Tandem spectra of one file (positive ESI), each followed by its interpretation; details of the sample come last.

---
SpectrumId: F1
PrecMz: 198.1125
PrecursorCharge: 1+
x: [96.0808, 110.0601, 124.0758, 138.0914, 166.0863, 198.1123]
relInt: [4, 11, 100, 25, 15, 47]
ann: ["C6H10N+", "C6H8NO+ loss of C4H8O2", "C7H10NO+ loss of C3H6O2", "C8H12NO+ loss of C2H4O2", "C9H12NO2+ loss of CH4O", "precursor"]
-> C10H16NO3+; most likely C10H15NO3 as [M+H]+. No structure assigned. Estimated probability 0.73. Retention time: 5.0 min.

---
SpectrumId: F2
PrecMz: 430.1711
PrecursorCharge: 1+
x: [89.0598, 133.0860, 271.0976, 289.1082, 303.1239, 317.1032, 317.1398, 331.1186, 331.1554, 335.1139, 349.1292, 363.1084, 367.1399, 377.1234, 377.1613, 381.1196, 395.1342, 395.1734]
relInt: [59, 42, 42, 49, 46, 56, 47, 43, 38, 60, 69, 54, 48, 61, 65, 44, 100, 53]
ann: ["C4H9O2+", "C6H13O3+", "C16H15O4+", "C16H17O5+", "C17H19O5+", null, null, "C18H19O6+ loss of CH9NO4", null, null, "C18H21O7+ loss of CH7NO3", "C18H19O8+ loss of CH9NO2", "C18H23O8+ loss of CH5NO2", "C19H21O8+ loss of 2 H2O + NH3", null, null, "C19H23O9+ loss of H2O + NH3", null]
-> C19H28NO10+; most likely C19H24O10 as [M+NH4]+. No structure assigned. Estimated probability 0.97. Retention time: 5.0 min.

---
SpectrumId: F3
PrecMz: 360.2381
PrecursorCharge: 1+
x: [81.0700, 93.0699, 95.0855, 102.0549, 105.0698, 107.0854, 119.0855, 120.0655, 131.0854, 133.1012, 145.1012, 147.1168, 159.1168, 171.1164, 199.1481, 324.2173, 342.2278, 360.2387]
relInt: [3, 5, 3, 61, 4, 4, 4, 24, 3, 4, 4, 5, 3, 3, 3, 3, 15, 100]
ann: ["C6H9+", "C7H9+", "C7H11+", "C4H8NO2+", "C8H9+", "C8H11+", "C9H11+", "C4H10NO3+", "C10H11+", "C10H13+", "C11H13+", "C11H15+", "C12H15+", "C13H15+", "C15H19+", "C18H30NO4+ loss of 2 H2O", "C18H32NO5+ loss of H2O", "precursor"]
-> C18H34NO6+; most likely C18H33NO6 as [M+H]+. No structure assigned. Estimated probability 0.95. Retention time: 5.0 min.

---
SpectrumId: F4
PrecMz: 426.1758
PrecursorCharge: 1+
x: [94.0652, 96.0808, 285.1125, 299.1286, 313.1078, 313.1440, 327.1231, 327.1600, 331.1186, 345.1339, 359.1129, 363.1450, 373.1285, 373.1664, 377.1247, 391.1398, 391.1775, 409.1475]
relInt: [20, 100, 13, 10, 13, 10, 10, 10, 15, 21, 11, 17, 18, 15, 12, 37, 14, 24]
ann: [null, null, "C17H17O4+", "C18H19O4+", "C18H17O5+", "C19H21O4+", "C19H19O5+ loss of CH9NO4", null, "C18H19O6+ loss of C2H9NO3", "C19H21O6+ loss of CH7NO3", "C19H19O7+ loss of CH9NO2", "C19H23O7+ loss of CH5NO2", "C20H21O7+ loss of 2 H2O + NH3", null, null, "C20H23O8+ loss of H2O + NH3", null, null]
-> Composition C20H28NO9+; not identified further. Estimated probability 0.91. Retention time: 5.0 min.

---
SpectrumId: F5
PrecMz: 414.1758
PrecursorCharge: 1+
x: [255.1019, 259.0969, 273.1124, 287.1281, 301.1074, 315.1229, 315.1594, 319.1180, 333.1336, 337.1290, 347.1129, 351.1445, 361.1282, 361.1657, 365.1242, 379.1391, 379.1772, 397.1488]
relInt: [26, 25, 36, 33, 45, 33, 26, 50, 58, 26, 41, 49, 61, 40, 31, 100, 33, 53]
ann: ["C16H15O3+", null, "C16H17O4+", "C17H19O4+", "C17H17O5+", "C18H19O5+ loss of CH9NO4", null, "C17H19O6+ loss of C2H9NO3", "C18H21O6+ loss of CH7NO3", "C17H21O7+ loss of C2H7NO2", "C18H19O7+ loss of CH9NO2", "C18H23O7+ loss of CH5NO2", "C19H21O7+ loss of 2 H2O + NH3", null, "C18H21O8+ loss of CH7NO", "C19H23O8+ loss of H2O + NH3", null, "C19H25O9+ loss of NH3"]
-> C19H28NO9+; most likely C19H24O9 as [M+NH4]+. No structure assigned. Estimated probability 0.96. Retention time: 5.1 min.

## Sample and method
MS platform: Q Exactive
Study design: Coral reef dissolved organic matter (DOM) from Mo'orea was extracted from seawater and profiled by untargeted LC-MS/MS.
Run type: standard
Method: Q Exactive LC-MS/MS, PPL extract
Study: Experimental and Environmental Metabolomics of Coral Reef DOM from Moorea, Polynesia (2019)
